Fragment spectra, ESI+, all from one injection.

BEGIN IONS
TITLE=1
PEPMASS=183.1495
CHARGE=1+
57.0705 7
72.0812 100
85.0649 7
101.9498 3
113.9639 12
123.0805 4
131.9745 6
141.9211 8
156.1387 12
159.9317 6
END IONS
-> C10H19N2O+; most likely C10H18N2O as [M+H]+. No structure assigned. (p = 0.94). tR 201 s.
Peak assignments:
- m/z 57.0705 C4H9+
- m/z 72.0812 C4H10N+
- m/z 85.0649 C5H9O+ loss of C5H10N2
- m/z 123.0805 C8H11O+ loss of C2H8N2
- m/z 156.1387 C9H18NO+ loss of HCN

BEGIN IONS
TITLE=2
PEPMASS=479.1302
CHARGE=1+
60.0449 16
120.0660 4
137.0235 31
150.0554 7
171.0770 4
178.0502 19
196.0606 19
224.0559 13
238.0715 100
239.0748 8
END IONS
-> Composition C21H23N2O11+; not identified further. (p = 1.00). tR 208 s.
Peak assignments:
- m/z 60.0449 C2H6NO+
- m/z 120.0660 C4H10NO3+
- m/z 137.0235 C7H5O3+
- m/z 150.0554 C8H8NO2+
- m/z 171.0770 C7H11N2O3+
- m/z 178.0502 C9H8NO3+
- m/z 196.0606 C9H10NO4+
- m/z 224.0559 C10H10NO5+
- m/z 238.0715 C11H12NO5+

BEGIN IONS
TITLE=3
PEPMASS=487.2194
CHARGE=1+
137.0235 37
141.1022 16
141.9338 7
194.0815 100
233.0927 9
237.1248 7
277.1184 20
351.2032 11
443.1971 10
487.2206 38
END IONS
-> C24H31N4O7+; most likely C24H30N4O7 as [M+H]+. No structure assigned. (p = 0.94). tR 213 s.
Peak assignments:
- m/z 137.0235 C7H5O3+
- m/z 141.1022 C7H13N2O+
- m/z 194.0815 C10H12NO3+
- m/z 233.0927 C12H13N2O3+
- m/z 277.1184 C14H17N2O4+
- m/z 351.2032 C17H27N4O4+
- m/z 487.2206 precursor
Candidates, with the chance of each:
- CC1OC(c2cccc(O)c2O)=NC1C(=O)NCCCNCCCNC(=O)c1cccc(O)c1O as [M+H]+ (in silico) 0.19
- CC(O)C(NC(=O)c1cccc(O)c1O)C(=O)NCCCNCCCNC(=O)c1cccc(O)c1O as [M+H-H2O]+ 0.06
- something else 0.75

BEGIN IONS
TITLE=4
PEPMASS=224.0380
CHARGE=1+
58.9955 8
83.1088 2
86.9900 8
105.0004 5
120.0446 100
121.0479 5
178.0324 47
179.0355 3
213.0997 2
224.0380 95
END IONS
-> [M+H]+, C10H9NO3S, O=C(O)C1CSC(c2ccccc2O)=N1, Dihydroaeruginoic acid [level 2]. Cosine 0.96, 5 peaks. tR 231 s.
Peak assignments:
- m/z 58.9955 C2H3S+
- m/z 86.9900 C3H3OS+
- m/z 105.0004 C3H5O2S+
- m/z 120.0446 C7H6NO+
- m/z 178.0324 C9H8NOS+ loss of CH2O2
- m/z 224.0380 precursor

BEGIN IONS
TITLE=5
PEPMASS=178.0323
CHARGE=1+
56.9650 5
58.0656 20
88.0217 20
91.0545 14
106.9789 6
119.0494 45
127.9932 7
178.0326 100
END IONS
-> Best ion formula, uncertain: C9H8NOS+. May be an in-source fragment. (p = 0.88). tR 198 s.
Peak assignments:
- m/z 91.0545 C7H7+ loss of C2HNOS
- m/z 119.0494 C8H7O+ loss of CHNS
- m/z 178.0326 precursor

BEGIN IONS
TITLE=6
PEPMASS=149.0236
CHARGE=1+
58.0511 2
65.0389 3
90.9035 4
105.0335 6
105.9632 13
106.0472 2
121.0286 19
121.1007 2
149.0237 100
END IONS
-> Composition C8H5O3+; not identified further. (p = 0.99). tR 186 s.
Peak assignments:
- m/z 65.0389 C5H5+ loss of C3O3
- m/z 105.0335 C7H5O+ loss of CO2
- m/z 121.0286 C7H5O2+ loss of CO
- m/z 149.0237 precursor

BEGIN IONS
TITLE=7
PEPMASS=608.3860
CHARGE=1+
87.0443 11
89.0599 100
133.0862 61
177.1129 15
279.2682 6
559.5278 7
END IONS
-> C26H54O14, seen as [M+NH4]+; assigned to HO-PEG13-OH, OCCOCCOCCOCCOCCOCCOCCOCCOCCOCCOCCOCCOCCO. Class: Organooxygen compounds. (p = 0.97). tR 185 s.
Peak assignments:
- m/z 87.0443 C4H7O2+
- m/z 89.0599 C4H9O2+
- m/z 133.0862 C6H13O3+
- m/z 177.1129 C8H17O4+
- m/z 279.2682 C19H35O+
Candidates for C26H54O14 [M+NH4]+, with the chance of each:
- HO-PEG13-OH, OCCOCCOCCOCCOCCOCCOCCOCCOCCOCCOCCOCCOCCO 0.97
- something else 0.03

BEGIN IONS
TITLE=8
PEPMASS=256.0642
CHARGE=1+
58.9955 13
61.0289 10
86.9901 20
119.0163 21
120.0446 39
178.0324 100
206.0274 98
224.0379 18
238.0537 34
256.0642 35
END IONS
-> C11H14NO4S+; most likely C11H13NO4S as [M+H]+. No structure assigned. (p = 0.98). tR 205 s.
Peak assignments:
- m/z 58.9955 C2H3S+
- m/z 61.0289 C2H5O2+
- m/z 86.9901 C3H3OS+
- m/z 119.0163 C4H7O2S+
- m/z 120.0446 C7H6NO+
- m/z 178.0324 C9H8NOS+ loss of C2H6O3
- m/z 206.0274 C10H8NO2S+ loss of CH6O2
- m/z 224.0379 C10H10NO3S+ loss of CH4O
- m/z 238.0537 C11H12NO3S+ loss of H2O
- m/z 256.0642 precursor

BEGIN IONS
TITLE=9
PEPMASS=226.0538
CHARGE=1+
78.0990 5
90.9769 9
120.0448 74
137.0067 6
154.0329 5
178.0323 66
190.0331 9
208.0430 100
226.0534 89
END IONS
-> C10H12NO3S+; most likely C10H11NO3S as [M+H]+. No structure assigned. (p = 0.96). tR 195 s.
Peak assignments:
- m/z 120.0448 C7H6NO+
- m/z 137.0067 C7H5OS+ loss of C3H7NO2
- m/z 154.0329 C7H8NOS+ loss of C3H4O2
- m/z 178.0323 C9H8NOS+ loss of CH4O2
- m/z 190.0331 C10H8NOS+ loss of 2 H2O
- m/z 208.0430 C10H10NO2S+ loss of H2O
- m/z 226.0534 precursor
Candidates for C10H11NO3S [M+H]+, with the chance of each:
- OCC1N=C(c2ccccc2O)SC1O (in silico) 0.05
- Oc1ccccc1C1=NC(C(O)O)CS1 (in silico) 0.04
- OCC1(O)CSC(c2ccccc2O)=N1 (in silico) 0.03
- something else 0.88

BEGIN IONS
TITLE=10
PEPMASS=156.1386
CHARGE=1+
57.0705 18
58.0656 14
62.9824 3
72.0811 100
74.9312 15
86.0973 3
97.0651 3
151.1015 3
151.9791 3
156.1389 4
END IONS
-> Composition C9H18NO+; not identified further. (p = 0.99). tR 201 s.
Peak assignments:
- m/z 57.0705 C4H9+ loss of C5H9NO
- m/z 58.0656 C3H8N+ loss of C6H10O
- m/z 72.0811 C4H10N+ loss of C5H8O
- m/z 156.1389 precursor
Candidates, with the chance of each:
- Imagabalin, CCCC(C)CC(N)CC(=O)O as [M+H-H2O]+ 0.25
- 3-methyl-N-(2-methylprop-2-enyl)butanamide, C=C(C)CNC(=O)CC(C)C as [M+H]+ 0.05
- something else 0.70

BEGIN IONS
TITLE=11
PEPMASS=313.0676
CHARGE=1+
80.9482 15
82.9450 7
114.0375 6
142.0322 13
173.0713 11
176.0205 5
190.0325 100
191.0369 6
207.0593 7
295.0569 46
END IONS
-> C13H17N2O3S2+; most likely C13H16N2O3S2 as [M+H]+. No structure assigned. (p = 0.95). tR 216 s.
Peak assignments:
- m/z 114.0375 C5H8NS+
- m/z 142.0322 C6H8NOS+
- m/z 173.0713 C10H9N2O+
- m/z 176.0205 C6H10NOS2+
- m/z 190.0325 C10H8NOS+
- m/z 207.0593 C10H11N2OS+
- m/z 295.0569 C13H15N2O2S2+ loss of H2O
Candidates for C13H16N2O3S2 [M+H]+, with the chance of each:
- Oc1ccccc1C1=NC(C2NC(C(O)O)CS2)CS1 (in silico) 0.18
- something else 0.82

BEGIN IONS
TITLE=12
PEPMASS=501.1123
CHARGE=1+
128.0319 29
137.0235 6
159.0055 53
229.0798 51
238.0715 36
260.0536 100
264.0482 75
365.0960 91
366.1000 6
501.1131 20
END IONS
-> C21H22N2NaO11+; most likely C21H22N2O11 as [M+Na]+. No structure assigned. This ion alone may not settle the call. (p = 0.92). tR 209 s.
Peak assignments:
- m/z 128.0319 C3H7NNaO3+
- m/z 137.0235 C7H5O3+
- m/z 159.0055 C7H4NaO3+
- m/z 229.0798 C7H14N2NaO5+
- m/z 238.0715 C11H12NO5+
- m/z 260.0536 C11H11NNaO5+
- m/z 264.0482 C10H11NNaO6+
- m/z 365.0960 C14H18N2NaO8+
- m/z 501.1131 precursor

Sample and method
Acquired on: Q Exactive
Run type: standard
Treatment: iron added
Study: Cheese culture extracts 20190516
Tags: cheese, bacteria, siderophore
